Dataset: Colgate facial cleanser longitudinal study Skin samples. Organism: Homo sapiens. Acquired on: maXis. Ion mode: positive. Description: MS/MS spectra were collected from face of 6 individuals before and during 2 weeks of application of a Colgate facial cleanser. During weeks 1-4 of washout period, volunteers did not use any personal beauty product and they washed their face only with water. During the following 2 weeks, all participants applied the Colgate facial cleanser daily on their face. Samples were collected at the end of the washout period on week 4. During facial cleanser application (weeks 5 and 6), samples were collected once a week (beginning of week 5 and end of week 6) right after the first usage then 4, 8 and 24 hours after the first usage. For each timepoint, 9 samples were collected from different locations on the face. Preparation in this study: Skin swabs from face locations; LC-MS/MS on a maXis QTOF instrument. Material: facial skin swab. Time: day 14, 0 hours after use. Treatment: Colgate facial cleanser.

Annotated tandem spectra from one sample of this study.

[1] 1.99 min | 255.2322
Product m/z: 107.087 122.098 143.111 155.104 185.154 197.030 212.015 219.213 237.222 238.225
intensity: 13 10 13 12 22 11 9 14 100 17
ann: - - - - [C11H21O2+ (C5H10 lost)] - - - [C16H29O+ (H2O lost)] -
Result: Likely formula C16H30O2 ([M+H]+, ion C16H31O2+). (p = 0.96)

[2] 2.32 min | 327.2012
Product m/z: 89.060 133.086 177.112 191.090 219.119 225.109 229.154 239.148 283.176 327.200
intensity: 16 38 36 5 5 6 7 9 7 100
ann: [C4H9O2+] [C6H13O3+] [C8H17O4+] - - - - [C10H23O6+ (C4H8O2 lost)] [C12H27O7+ (C2H4O lost)] [precursor]
Result: The ion is C14H31O8+. Likely class: Organooxygen compounds. Possibly formed in the source. (p = 0.99)

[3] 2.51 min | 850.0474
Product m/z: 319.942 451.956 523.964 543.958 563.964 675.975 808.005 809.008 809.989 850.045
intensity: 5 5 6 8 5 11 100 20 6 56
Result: Unassigned.

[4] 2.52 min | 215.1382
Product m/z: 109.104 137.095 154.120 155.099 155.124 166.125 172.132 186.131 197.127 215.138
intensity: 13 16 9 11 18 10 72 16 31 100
ann: - [C9H13O+ (CH6N2O2 lost)] - - - - [C9H18NO2+ (HNCO lost)] - [C10H17N2O2+ (H2O lost)] [precursor]
Result: Likely formula C10H18N2O3 ([M+H]+, ion C10H19N2O3+). (p = 0.93).
Possible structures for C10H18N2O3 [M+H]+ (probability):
  Dethiobiotin, CC1NC(=O)NC1CCCCCC(=O)O (37%)
  2-[1-[(carbamoylamino)methyl]cyclohexyl]acetic acid, NC(=O)NCC1(CC(=O)O)CCCCC1 (16%)
  something else (47%)

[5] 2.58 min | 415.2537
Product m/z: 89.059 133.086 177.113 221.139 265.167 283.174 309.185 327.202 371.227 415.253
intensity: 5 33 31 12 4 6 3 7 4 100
ann: [C4H9O2+ (piece *CCOCCO)] [C6H13O3+ (piece *CCOCCOCCO)] [C8H17O4+ (piece *CCOCCOCCOCCO)] [C10H21O5+ (piece *CCOCCOCCOCCOCCO)] - [C12H27O7+ (piece *OCCOCCOCCOCCOCCOCCO)] - [C14H31O8+ (piece *OCCOCCOCCOCCOCCOCCOCCO)] [C16H35O9+ (C2H4O lost)] [precursor]
Result: Nonaethylene glycol, C18H38O10, [M+H]+, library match (level 2). SMILES OCCOCCOCCOCCOCCOCCOCCOCCOCCO

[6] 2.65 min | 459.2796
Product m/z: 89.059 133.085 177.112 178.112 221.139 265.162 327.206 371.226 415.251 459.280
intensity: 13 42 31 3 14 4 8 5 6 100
ann: [C4H9O2+] [C6H13O3+] [C8H17O4+] - [C10H21O5+] [C12H25O6+] - [C16H35O9+ (C4H8O2 lost)] [C18H39O10+ (C2H4O lost)] [precursor]
Result: C20H42O11, [M+H]+: decaethylene glycol or an isomer (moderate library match). OCCOCCOCCOCCOCCOCCOCCOCCOCCOCCO. Belongs to Organic oxygen compounds > Organooxygen compounds.

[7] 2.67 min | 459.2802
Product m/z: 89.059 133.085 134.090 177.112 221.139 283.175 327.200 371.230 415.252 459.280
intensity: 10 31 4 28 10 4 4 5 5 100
ann: [C4H9O2+ (piece *CCOCCO)] [C6H13O3+ (piece *CCOCCOCCO)] - [C8H17O4+ (piece *CCOCCOCCOCCO)] [C10H21O5+ (piece *CCOCCOCCOCCOCCO)] [C12H27O7+ (piece *OCCOCCOCCOCCOCCOCCO)] [C14H31O8+ (piece *OCCOCCOCCOCCOCCOCCOCCO)] [C16H35O9+ (piece *OCCOCCOCCOCCOCCOCCOCCOCCO)] [C18H39O10+ (C2H4O lost)] [precursor]
Result: decaethylene glycol, C20H42O11, [M+H]+, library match (level 2). SMILES OCCOCCOCCOCCOCCOCCOCCOCCOCCOCCO. (Organic oxygen compounds > Organooxygen compounds)

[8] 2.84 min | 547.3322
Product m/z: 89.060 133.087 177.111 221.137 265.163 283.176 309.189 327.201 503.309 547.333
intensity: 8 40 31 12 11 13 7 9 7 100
ann: [C4H9O2+] [C6H13O3+] [C8H17O4+] [C10H21O5+] [C12H25O6+] [C12H27O7+] [C14H29O7+] [C14H31O8+] [C22H47O12+ (C2H4O lost)] [precursor]
Result: The ion is C24H51O13+. Likely class: Organooxygen compounds. (p = 0.99)

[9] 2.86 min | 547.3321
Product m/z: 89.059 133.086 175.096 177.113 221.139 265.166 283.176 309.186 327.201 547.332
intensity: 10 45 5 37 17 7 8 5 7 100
ann: [C4H9O2+] [C6H13O3+] [C8H15O4+] [C8H17O4+] [C10H21O5+] [C12H25O6+] [C12H27O7+] - [C14H31O8+] [precursor]
Result: The ion is C24H51O13+. Likely class: Organooxygen compounds. (p = 0.99)

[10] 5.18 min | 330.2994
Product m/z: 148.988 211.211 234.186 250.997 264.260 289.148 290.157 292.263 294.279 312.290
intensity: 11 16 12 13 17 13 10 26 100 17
ann: - - - - - - - - [C19H36NO+ (2 H2O lost)] [C19H38NO2+ (H2O lost)]
Result: The ion is C19H40NO3+. (p = 0.97).
Possible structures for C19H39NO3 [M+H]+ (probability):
  Penaresidin A, CCC(C)C(O)CCCCCCCCCCC1NC(CO)C1O (17%)
  Penaresidin B, CC(C)CC(O)CCCCCCCCCCC1NC(CO)C1O (4%)
  3,4-dihydroxy-N-pentadecylbutanamide, CCCCCCCCCCCCCCCNC(=O)CC(O)CO (4%)
  CCCCCCCCCCCCCCC(O)CC(=O)NCCO (in silico) (3%)
  something else (72%)

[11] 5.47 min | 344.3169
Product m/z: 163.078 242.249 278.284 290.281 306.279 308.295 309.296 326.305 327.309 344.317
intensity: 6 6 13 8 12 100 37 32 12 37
ann: - [C15H32NO+] [C19H36N+ (CH6O3 lost)] [C20H36N+ (3 H2O lost)] - [C20H38NO+ (2 H2O lost)] - [C20H40NO2+ (H2O lost)] - [precursor]
Result: Likely formula C20H41NO3 ([M+H]+, ion C20H42NO3+). (p = 0.96)

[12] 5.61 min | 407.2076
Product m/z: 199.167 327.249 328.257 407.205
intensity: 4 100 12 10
ann: - [C17H36NaO4+ (SO3 lost)] - [precursor]
Result: Likely formula C17H36O7S ([M+Na]+, ion C17H36NaO7S+). Likely class: Organic sulfuric acids and derivatives. (p = 0.92).
Possible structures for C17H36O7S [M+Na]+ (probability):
  2-[2-(2-undecoxyethoxy)ethoxy]ethyl hydrogen sulfate, CCCCCCCCCCCOCCOCCOCCOS(=O)(=O)O (46%)
  something else (54%)

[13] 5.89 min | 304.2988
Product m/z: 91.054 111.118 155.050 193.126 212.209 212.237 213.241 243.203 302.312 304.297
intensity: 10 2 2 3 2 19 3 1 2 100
ann: [C7H7+] [C8H15+] - - - [C14H30N+ (C7H8 lost)] - - - [precursor]
Result: Benzododecinium, CCCCCCCCCCCC[N+](C)(C)Cc1ccccc1 or a close isomer (C21H38N, [M]+). Likely class: Benzene and substituted derivatives. (p = 0.93).
Possible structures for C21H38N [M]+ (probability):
  Benzododecinium, CCCCCCCCCCCC[N+](C)(C)Cc1ccccc1 (93%)
  something else (7%)

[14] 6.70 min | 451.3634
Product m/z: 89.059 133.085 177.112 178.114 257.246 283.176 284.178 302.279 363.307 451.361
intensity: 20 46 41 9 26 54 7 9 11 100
ann: - - - - [C16H33O2+] [C12H27O7+] - - - [precursor]
Result: Likely formula C24H50O7 ([M+H]+, ion C24H51O7+). Likely class: Organooxygen compounds. (p = 0.95).
Possible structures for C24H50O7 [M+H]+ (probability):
  Hexaethylene glycol monododecyl ether, CCCCCCCCCCCCOCCOCCOCCOCCOCCOCCO (46%)
  something else (54%)

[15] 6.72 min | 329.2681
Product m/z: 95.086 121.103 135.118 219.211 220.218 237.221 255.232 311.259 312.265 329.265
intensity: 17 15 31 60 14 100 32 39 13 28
ann: [C7H11+] - - [C16H27+] - [C16H29O+ (C3H8O3 lost)] [C16H31O2+ (C3H6O2 lost)] [C19H35O3+ (H2O lost)] - [precursor]
Result: The ion is C19H37O4+. (p = 0.99)

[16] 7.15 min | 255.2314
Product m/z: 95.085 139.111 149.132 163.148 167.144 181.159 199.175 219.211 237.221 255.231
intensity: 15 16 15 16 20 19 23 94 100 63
ann: [C7H11+] [C9H15O+] - - [C11H19O+ (C5H12O lost)] [C12H21O+ (C4H10O lost)] - [C16H27+ (2 H2O lost)] [C16H29O+ (H2O lost)] [precursor]
Result: The ion is C16H31O2+. (p = 1.00)

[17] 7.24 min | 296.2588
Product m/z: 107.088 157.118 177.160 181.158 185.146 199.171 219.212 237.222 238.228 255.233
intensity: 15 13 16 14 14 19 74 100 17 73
ann: - - - [C12H21O+] - [C12H23O2+ (C6H11N lost)] - [C16H29O+ (C2H5NO lost)] - [C16H31O2+ (C2H3N lost)]
Result: The ion is C18H34NO2+. Another ion of the same compound would help confirm this. (p = 0.93)

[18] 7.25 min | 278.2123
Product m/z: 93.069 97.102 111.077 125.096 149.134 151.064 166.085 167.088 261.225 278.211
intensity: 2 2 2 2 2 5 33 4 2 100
ann: [C7H9+] - - [C8H13O+] - - [C9H12NO2+ (piece *OC(=O)c1ccc(N(C)C)cc1)] - - [precursor]
Result: [M+H]+ of C17H27NO2: 2-Ethylhexyl 4-(dimethylamino)benzoate, CCCCC(CC)COC(=O)c1ccc(N(C)C)cc1. Likely class: Benzene and substituted derivatives. (p = 0.91).
Possible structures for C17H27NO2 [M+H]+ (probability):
  2-Ethylhexyl 4-(dimethylamino)benzoate, CCCCC(CC)COC(=O)c1ccc(N(C)C)cc1 (91%)
  something else (9%)

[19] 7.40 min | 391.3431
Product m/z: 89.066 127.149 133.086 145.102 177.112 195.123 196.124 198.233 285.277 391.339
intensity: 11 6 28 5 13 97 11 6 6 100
ann: - [C9H19+] - [C11H13+] - [C8H19O5+] - - [C18H37O2+] [precursor]
Result: The ion is C22H47O5+. Likely class: Organooxygen compounds. Possibly formed in the source. (p = 1.00)

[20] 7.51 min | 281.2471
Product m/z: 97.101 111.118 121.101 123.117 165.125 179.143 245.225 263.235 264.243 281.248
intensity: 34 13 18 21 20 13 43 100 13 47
ann: [C7H13+] - [C9H13+] [C9H15+] - [C12H19O+] [C18H29+ (2 H2O lost)] [C18H31O+ (H2O lost)] - -
Result: The ion is C18H33O2+. Likely class: Fatty Acyls. (p = 1.00)

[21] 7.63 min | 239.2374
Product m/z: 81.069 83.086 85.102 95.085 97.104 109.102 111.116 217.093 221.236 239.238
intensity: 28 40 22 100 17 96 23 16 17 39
ann: [C6H9+] [C6H11+] [C6H13+] [C7H11+] - [C8H13+] [C8H15+] - - [precursor]
Result: The ion is C16H31O+. Likely class: Fatty Acyls. (p = 1.00)

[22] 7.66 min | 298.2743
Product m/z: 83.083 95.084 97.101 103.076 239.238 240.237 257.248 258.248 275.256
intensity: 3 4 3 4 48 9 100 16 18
ann: - [C7H11+] - - [C16H31O+ (C2H5NO lost)] - [C16H33O2+ (C2H3N lost)] - -
Result: The ion is C18H36NO2+. (p = 0.95)

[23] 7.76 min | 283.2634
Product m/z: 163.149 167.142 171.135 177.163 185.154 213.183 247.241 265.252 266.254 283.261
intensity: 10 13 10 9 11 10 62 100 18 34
ann: - [C11H19O+] - - [C11H21O2+ (C7H14 lost)] - [C18H31+ (2 H2O lost)] [C18H33O+ (H2O lost)] - [precursor]
Result: The ion is C18H35O2+. (p = 1.00)

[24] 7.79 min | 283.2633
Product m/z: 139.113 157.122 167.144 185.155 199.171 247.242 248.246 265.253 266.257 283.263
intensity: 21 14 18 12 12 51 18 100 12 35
ann: - [C9H17O2+] - [C11H21O2+ (C7H14 lost)] - [C18H31+ (2 H2O lost)] - [C18H33O+ (H2O lost)] - [precursor]
Result: The ion is C18H35O2+. (p = 1.00)

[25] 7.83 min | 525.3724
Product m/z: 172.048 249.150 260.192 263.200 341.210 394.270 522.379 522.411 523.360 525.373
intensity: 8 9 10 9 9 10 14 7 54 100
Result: No annotation.

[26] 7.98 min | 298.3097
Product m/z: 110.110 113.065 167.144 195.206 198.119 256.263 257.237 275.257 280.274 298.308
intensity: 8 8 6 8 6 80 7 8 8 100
ann: - - - - - [C16H34NO+ (C3H6 lost)] - - - [precursor]
Result: Likely formula C19H39NO ([M+H]+, ion C19H40NO+). (p = 0.94).
Possible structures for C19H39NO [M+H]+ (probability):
  Hexadecanoic acid propylamide, CCCCCCCCCCCCCCCC(=O)NCCC (8%)
  Palmitoylisopropylamide, CCCCCCCCCCCCCCCC(=O)NC(C)C (4%)
  something else (88%)

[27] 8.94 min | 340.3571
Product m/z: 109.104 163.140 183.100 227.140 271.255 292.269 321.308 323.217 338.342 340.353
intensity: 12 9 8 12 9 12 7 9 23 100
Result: No confident match or formula.

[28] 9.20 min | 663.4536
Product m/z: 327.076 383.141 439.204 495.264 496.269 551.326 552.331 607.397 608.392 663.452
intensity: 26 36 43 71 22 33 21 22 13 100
ann: [C18H16O4P+] [C22H24O4P+] [C26H32O4P+] [C30H40O4P+] - [C34H48O4P+] - - - [precursor]
Result: Level 3: C42H63O4P | [M+H]+ | Tris(2,4-di-tert-butylphenyl)phosphate or isomer | CC(C)(C)c1ccc(OP(=O)(Oc2ccc(C(C)(C)C)cc2C(C)(C)C)Oc2ccc(C(C)(C)C)cc2C(C)(C)C)c(C(C)(C)C)c1. Belongs to Organic phosphoric acids and derivatives.
